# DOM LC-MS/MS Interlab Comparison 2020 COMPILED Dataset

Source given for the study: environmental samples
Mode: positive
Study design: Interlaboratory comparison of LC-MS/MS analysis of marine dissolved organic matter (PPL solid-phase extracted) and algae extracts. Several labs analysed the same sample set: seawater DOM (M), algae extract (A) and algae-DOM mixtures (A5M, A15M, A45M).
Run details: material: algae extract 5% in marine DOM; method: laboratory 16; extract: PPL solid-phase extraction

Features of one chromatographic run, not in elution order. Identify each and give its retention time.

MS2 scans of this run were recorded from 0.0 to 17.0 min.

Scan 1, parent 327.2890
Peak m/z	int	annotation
55.0545	22	C4H7+
57.0701	35	C4H9+
67.0543	17	C5H7+
69.0699	88	C5H9+
71.0855	22	C5H11+
81.0697	66	C6H9+
83.0853	80	C6H11+
95.0853	97	C7H11+
97.1010	66	C7H13+
107.0853	24	C8H11+
109.1010	100	C8H13+
111.1166	53	C8H15+
121.1010	25	C9H13+
123.1165	67	C9H15+
125.1322	16	C9H17+
135.1166	23	C10H15+
137.1322	86	C10H17+
149.1322	41	C11H17+
151.1477	21	C11H19+
163.1476	27	C12H19+
259.2420	15	C19H31+ (loss of CH8O3)
263.1999	19
Which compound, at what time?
Composition C20H39O3+; not identified further. Retention 11.8 min.

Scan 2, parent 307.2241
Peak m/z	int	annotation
55.0544	6	C4H7+
57.0701	7	C4H9+
67.0543	12	C5H7+
69.0698	14	C5H9+
81.0697	25	C6H9+
83.0489	6	C5H7O+
83.0854	11	C6H11+
93.0698	9	C7H9+
95.0853	33	C7H11+
97.1010	8	C7H13+
107.0853	10	C8H11+
109.1010	22	C8H13+
111.0437	7	C6H7O2+
121.1009	14	C9H13+
123.1166	12	C9H15+
125.0596	6	C7H9O2+
133.1010	7	C10H13+
135.1165	9	C10H15+
137.1324	7	C10H17+
149.1323	7	C11H17+
275.2004	5
307.2242	100	C17H32NaO3+ precursor
Annotation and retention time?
Composition C17H32NaO3+; not identified further. Another ion of the same compound would help confirm this. Retention 11.5 min.

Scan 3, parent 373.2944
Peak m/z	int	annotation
67.0542	14	C5H7+
69.0698	15	C5H9+
79.0540	6	C6H7+
81.0697	22	C6H9+
83.0853	15	C6H11+
93.0697	21	C7H9+
95.0853	23	C7H11+
97.0646	7
97.1010	12	C7H13+
107.0853	18	C8H11+
109.1010	15	C8H13+
119.0853	7	C9H11+
121.1009	34	C9H13+
123.1167	7	C9H15+
133.1007	9	C10H13+
135.1165	25	C10H15+
149.1322	14
245.2260	13	C18H29+
263.2365	18	C18H31O+
273.2206	10	C19H29O+
291.2311	100	C19H31O2+ (loss of C2H10O3)
323.2574	17	C20H35O3+ (loss of CH6O2)
Annotation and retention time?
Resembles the [M+H]+ spectrum of Rangiformic acid (CCCCCCCCCCCCCCC(C(=O)OC)C(CC(=O)O)C(=O)O, m/z 387.2741); the precursor differs by +H2 -O. Ion C21H41O5+, neutral C21H40O5. Treat the relationship as a lead only. Retention 11.7 min.

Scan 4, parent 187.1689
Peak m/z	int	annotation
53.0025	3
55.0544	13	C4H7+
57.0701	48	C4H9+
59.0493	12	C3H7O+
67.0543	5	C5H7+
69.0698	23	C5H9+
71.0490	9	C4H7O+
71.0854	21	C5H11+
73.0647	11	C4H9O+
81.0697	9	C6H9+
83.0853	7	C6H11+
85.0646	4	C5H9O+
85.1010	14	C6H13+
89.0594	15
95.0852	10	C7H11+ (loss of C4H12O2)
97.0646	4	C6H9O+ (loss of C5H14O)
103.0751	84	C5H11O2+ (loss of C6H12)
117.0907	42	C6H13O2+ (loss of C5H10)
131.1064	9	C7H15O2+ (loss of C4H8)
135.1165	4	C10H15+ (loss of CH8O2)
145.1012	4
187.1688	100	C11H23O2+ precursor
What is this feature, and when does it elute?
Ion C11H23O2+, likely [M+H]+ of C11H22O2; structure open. Retention 11.3 min.
Candidates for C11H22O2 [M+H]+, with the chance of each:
- Methyl decanoate, CCCCCCCCCC(=O)OC, p=0.16
- Undecanoic acid, CCCCCCCCCCC(=O)O, p=0.10
- none of these, p=0.74

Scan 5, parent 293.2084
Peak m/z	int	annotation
55.0544	7	C4H7+
57.0701	30	C4H9+
67.0542	15	C5H7+
69.0699	15	C5H9+
81.0697	29	C6H9+
83.0490	8	C5H7O+
83.0853	10	C6H11+
93.0697	13	C7H9+
95.0853	35	C7H11+
97.0646	11	C6H9O+
97.1010	9	C7H13+
107.0853	14	C8H11+
109.1010	22	C8H13+
121.1009	16	C9H13+
123.1165	14	C9H15+
125.0594	15	C7H9O2+
135.1165	12	C10H15+
149.0230	14
163.0386	14
223.2053	12	C15H27O+ (loss of CH3NaO2)
261.1485	15
293.2090	100	C16H30NaO3+ precursor
Annotation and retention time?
Composition C16H30NaO3+; not identified further. Another ion of the same compound would help confirm this. Retention 11.2 min.

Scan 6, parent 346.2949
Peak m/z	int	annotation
67.0542	25	C5H7+
69.0699	13	C5H9+
81.0697	59	C6H9+
83.0854	19	C6H11+
95.0853	60	C7H11+
97.1010	13	C7H13+
109.1011	40	C8H13+
123.1165	28	C9H15+
135.1168	15	C10H15+
137.1323	25	C10H17+
149.1325	16	C11H17+
165.1265	13	C11H17O+
219.2099	18	C16H27+
229.1946	36	C17H25+
237.2212	20	C16H29O+
247.2057	43	C17H27O+ (loss of C2H13NO3)
265.2158	71	C17H29O2+ (loss of C2H11NO2)
269.2472	16	C17H33O2+ (loss of C2H7NO2)
279.2313	100	C18H31O2+ (loss of CH9NO2)
300.2680	79
315.2526	50	C18H35O4+ (loss of CH5N)
328.2630	67
Which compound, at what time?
Ion C19H40NO4+, likely [M+NH4]+ of C19H36O4; structure open. Retention 12.0 min.

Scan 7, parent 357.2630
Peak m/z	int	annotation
67.0542	57	C5H7+
69.0699	25	C5H9+
81.0697	94	C6H9+
83.0853	27	C6H11+
93.0697	19	C7H9+
95.0852	100	C7H11+
97.1009	23	C7H13+
107.0852	21	C8H11+
109.1010	64	C8H13+
121.1009	35	C9H13+
123.1165	36	C9H15+
133.1007	28
135.1165	31	C10H15+
147.1164	29	C11H15+
149.1321	21	C11H17+
229.1944	37
247.2049	45
265.2154	19
275.2000	48
279.2313	48	C18H31O2+ (loss of C2H6O3)
293.2107	33
311.2215	20
Annotation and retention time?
Level 3: related to FA 18:1;O2, with +C2H2O (+42.0106 Da). Formula C20H36O5, [M+H]+. Treat the relationship as a lead only. Retention 11.2 min.

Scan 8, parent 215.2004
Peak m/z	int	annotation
55.0545	13	C4H7+
57.0701	56	C4H9+
59.0493	8	C3H7O+
67.0543	3	C5H7+
69.0699	15	C5H9+
71.0490	5	C4H7O+
71.0855	27	C5H11+
73.0647	8	C4H9O+
81.0698	6	C6H9+
83.0853	12	C6H11+
85.1010	7	C6H13+
89.0594	9
95.0853	7	C7H11+
97.0647	4	C6H9O+
97.1010	7	C7H13+
103.0751	52	C5H11O2+
107.0851	3	C8H11+
109.1012	4	C8H13+
117.0907	27	C6H13O2+ (loss of C7H14)
121.1011	2
131.1064	8	C7H15O2+ (loss of C6H12)
215.2001	100	C13H27O2+ precursor
Annotation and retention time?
Ion C13H27O2+, likely [M+H]+ of C13H26O2; structure open. Retention 12.0 min.
Candidates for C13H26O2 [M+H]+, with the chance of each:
- Methyl laurate, CCCCCCCCCCCC(=O)OC, p=0.36
- none of these, p=0.64

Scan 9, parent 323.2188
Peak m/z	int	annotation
55.0544	7	C4H7+
57.0700	4	C4H9+
67.0542	5	C5H7+
69.0699	18	C5H9+
71.0856	4	C5H11+
81.0697	10	C6H9+
83.0854	13	C6H11+
93.0697	4	C7H9+
95.0853	11	C7H11+
97.1010	9	C7H13+
107.0853	5	C8H11+
109.1010	9	C8H13+
111.1165	4	C8H15+
121.1009	5	C9H13+
123.1166	5	C9H15+
133.1009	5	C10H13+
135.1166	5	C10H15+
137.1326	3	C10H17+
147.1167	3	C11H15+
263.2365	5
291.2314	11
323.2187	100	C17H32NaO4+ precursor
Identity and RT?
Ion C17H32NaO4+, likely [M+Na]+ of C17H32O4; structure open. Retention 11.6 min.

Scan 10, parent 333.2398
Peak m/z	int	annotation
57.0701	14	C4H9+
69.0699	4	C5H9+
71.0855	13	C5H11+
81.0697	4	C6H9+
83.0854	2	C6H11+
85.1010	9	C6H13+
89.0595	41
95.0853	5	C7H11+
107.0702	3	C4H11O3+
107.0855	3	C8H11+
109.1009	5	C8H13+
121.1010	5	C9H13+
123.1167	5	C9H15+
133.0857	6
135.1166	3	C10H15+
137.0958	4	C9H13O+
149.1323	2	C11H17+
151.0962	12
277.2148	4	C18H29O2+ (loss of CH5NaO)
301.2141	2	C18H30NaO2+ (loss of CH4O)
305.2473	4
333.2398	100	C19H34NaO3+ precursor
Which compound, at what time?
Composition C19H34NaO3+; not identified further. Another ion of the same compound would help confirm this. Retention 11.8 min.

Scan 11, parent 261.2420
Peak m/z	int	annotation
57.0701	72	C4H9+
69.0700	5	C5H9+
71.0855	49	C5H11+
81.0698	5	C6H9+
83.0854	4
85.1010	35	C6H13+
89.0595	100
93.0698	5	C7H9+
95.0853	7	C7H11+
107.0700	68	C4H11O3+
109.1009	5	C8H13+
119.0855	4
121.1009	8	C9H13+
133.1008	5
135.1167	5	C10H15+
145.1008	7
159.1165	6
173.1325	5
187.1474	5
201.1632	6
243.1737	5
243.2097	4
Annotation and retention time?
Ion C15H33O3+, likely [M+H]+ of C15H32O3; structure open. Likely class: Organooxygen compounds. Retention 11.1 min.
Candidates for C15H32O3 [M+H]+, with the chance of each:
- 2-(2-undecoxyethoxy)ethanol, CCCCCCCCCCCOCCOCCO, p=0.43
- none of these, p=0.57
